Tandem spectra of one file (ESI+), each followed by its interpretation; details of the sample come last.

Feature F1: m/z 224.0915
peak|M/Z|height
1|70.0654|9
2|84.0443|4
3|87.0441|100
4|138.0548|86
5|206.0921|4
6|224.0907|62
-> Ion C11H14NO4+, likely [M+H]+ of C11H13NO4; structure open. It comes off at 0.4 min.
Assigned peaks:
224.0907: C11H14NO4+ precursor
138.0548: C7H8NO2+ loss of C4H6O2
87.0441: C4H7O2+ loss of C7H7NO2
84.0443: C4H6NO+ loss of C7H8O3
70.0654: C4H8N+ loss of C7H6O4

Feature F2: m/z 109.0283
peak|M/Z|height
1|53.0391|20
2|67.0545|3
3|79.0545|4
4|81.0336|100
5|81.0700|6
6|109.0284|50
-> Composition C6H5O2+; not identified further. It comes off at 0.4 min.
Candidates, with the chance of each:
0.27 1,4-benzoquinone, O=C1C=CC(=O)C=C1 as [M+H]+
0.10 5-Hydroxymethyl-2-furancarboxaldehyde, O=Cc1ccc(CO)o1 as [M+H-H2O]+
0.06 1,2-Benzoquinone, O=C1C=CC=CC1=O as [M+H]+
0.57 none of these
Assigned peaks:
109.0284: C6H5O2+ precursor
81.0336: C5H5O+ loss of CO
53.0391: C4H5+ loss of C2O2

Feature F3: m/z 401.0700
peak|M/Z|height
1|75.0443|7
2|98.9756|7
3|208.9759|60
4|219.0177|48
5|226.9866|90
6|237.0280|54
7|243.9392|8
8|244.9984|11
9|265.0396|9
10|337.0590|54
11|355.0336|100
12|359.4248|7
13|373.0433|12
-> No confident match or formula. It comes off at 0.5 min.

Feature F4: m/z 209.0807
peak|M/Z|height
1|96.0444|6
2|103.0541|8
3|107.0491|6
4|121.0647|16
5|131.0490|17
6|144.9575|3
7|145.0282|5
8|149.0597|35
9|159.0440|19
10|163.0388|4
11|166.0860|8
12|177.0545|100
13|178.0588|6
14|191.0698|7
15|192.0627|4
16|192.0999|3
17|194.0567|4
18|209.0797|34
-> Composition C11H13O4+; not identified further. It comes off at 0.4 min.
Assigned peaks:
209.0797: C11H13O4+ precursor
191.0698: C11H11O3+ loss of H2O
177.0545: C10H9O3+ loss of CH4O
159.0440: C10H7O2+ loss of CH6O2
149.0597: C9H9O2+ loss of C2H4O2
145.0282: C9H5O2+ loss of C2H8O2
131.0490: C9H7O+ loss of C2H6O3
121.0647: C8H9O+ loss of C3H4O3
107.0491: C7H7O+ loss of C4H6O3
103.0541: C8H7+ loss of C3H6O4

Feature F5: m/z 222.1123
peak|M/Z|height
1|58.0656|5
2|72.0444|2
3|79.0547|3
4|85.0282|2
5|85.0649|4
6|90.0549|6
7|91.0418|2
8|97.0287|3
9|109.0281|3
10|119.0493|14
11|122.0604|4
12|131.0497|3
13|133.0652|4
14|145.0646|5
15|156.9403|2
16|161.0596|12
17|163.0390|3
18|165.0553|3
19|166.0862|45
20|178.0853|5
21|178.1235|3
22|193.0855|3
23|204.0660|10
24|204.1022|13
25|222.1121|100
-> Composition C12H16NO3+; not identified further. It comes off at 0.5 min.
Candidates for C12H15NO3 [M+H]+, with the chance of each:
0.13 3-phenyl-2-(propanoylamino)propanoic acid, CCC(=O)NC(Cc1ccccc1)C(=O)O
0.87 none of these
Assigned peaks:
222.1121: C12H16NO3+ precursor
204.1022: C12H14NO2+ loss of H2O
193.0855: C11H13O3+ loss of CH3N
178.1235: C11H16NO+ loss of CO2
178.0853: C10H12NO2+ loss of C2H4O
166.0862: C9H12NO2+ loss of C3H4O
165.0553: C9H9O3+ loss of C3H7N
163.0390: C9H7O3+ loss of C3H9N
161.0596: C10H9O2+ loss of C2H7NO
145.0646: C10H9O+ loss of C2H7NO2
133.0652: C9H9O+ loss of C3H7NO2
131.0497: C9H7O+ loss of C3H9NO2
122.0604: C7H8NO+ loss of C5H8O2
119.0493: C8H7O+ loss of C4H9NO2
109.0281: C6H5O2+ loss of C6H11NO
97.0287: C5H5O2+ loss of C7H11NO
90.0549: C3H8NO2+ loss of C9H8O
85.0649: C5H9O+ loss of C7H7NO2
85.0282: C4H5O2+ loss of C8H11NO
79.0547: C6H7+ loss of C6H9NO3
72.0444: C3H6NO+ loss of C9H10O2
58.0656: C3H8N+ loss of C9H8O3

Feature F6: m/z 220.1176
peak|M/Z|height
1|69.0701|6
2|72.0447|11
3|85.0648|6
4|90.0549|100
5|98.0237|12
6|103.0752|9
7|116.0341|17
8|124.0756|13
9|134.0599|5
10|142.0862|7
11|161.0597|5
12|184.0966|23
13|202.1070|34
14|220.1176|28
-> pantothenic acid, C9H17NO5, [M+H]+, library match (level 2). SMILES CC(C)(CO)C(O)C(=O)NCCC(=O)O. It comes off at 0.5 min.
Assigned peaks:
220.1176: C9H18NO5+ precursor
202.1070: C9H16NO4+ loss of H2O
184.0966: C9H14NO3+ loss of 2 H2O
142.0862: C7H12NO2+ loss of C2H6O3
124.0756: C7H10NO+ loss of C2H8O4
116.0341: C4H6NO3+ from *C(=O)NCCC(=O)O
103.0752: C5H11O2+ from *C(O)C(C)(C)CO
98.0237: C4H4NO2+ loss of C5H14O3
90.0549: C3H8NO2+ loss of C6H10O3
85.0648: C5H9O+ loss of C4H9NO4
72.0447: C3H6NO+ loss of C6H12O4
69.0701: C5H9+ loss of C4H9NO5

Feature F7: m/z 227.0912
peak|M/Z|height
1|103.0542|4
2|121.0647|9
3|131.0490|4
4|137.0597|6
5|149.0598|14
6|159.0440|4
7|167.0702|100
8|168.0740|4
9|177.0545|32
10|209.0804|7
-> Ion C11H15O5+, likely [M+H]+ of C11H14O5; structure open. It comes off at 0.4 min.
Assigned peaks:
209.0804: C11H13O4+ loss of H2O
177.0545: C10H9O3+ loss of CH6O2
167.0702: C9H11O3+ loss of C2H4O2
159.0440: C10H7O2+ loss of CH8O3
149.0598: C9H9O2+ loss of C2H6O3
137.0597: C8H9O2+ loss of C3H6O3
131.0490: C9H7O+ loss of C2H8O4
121.0647: C8H9O+ loss of C3H6O4

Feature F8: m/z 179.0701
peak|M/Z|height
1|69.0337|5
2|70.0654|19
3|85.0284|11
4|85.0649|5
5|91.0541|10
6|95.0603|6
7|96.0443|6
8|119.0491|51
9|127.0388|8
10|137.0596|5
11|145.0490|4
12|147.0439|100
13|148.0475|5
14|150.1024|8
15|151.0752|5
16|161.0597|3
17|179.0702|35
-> The ion is best explained as C10H11O3+. It comes off at 0.4 min.
Assigned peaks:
179.0702: C10H11O3+ precursor
151.0752: C9H11O2+ loss of CO
147.0439: C9H7O2+ loss of CH4O
137.0596: C8H9O2+ loss of C2H2O
127.0388: C6H7O3+ loss of C4H4
119.0491: C8H7O+ loss of C2H4O2
91.0541: C7H7+ loss of C3H4O3
85.0284: C4H5O2+ loss of C6H6O
69.0337: C4H5O+ loss of C6H6O2

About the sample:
Acquired on: Q Exactive
Preparation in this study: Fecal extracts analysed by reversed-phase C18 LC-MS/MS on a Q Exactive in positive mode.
Run type: medium control
Title: ONR Primary - Rat - fecal
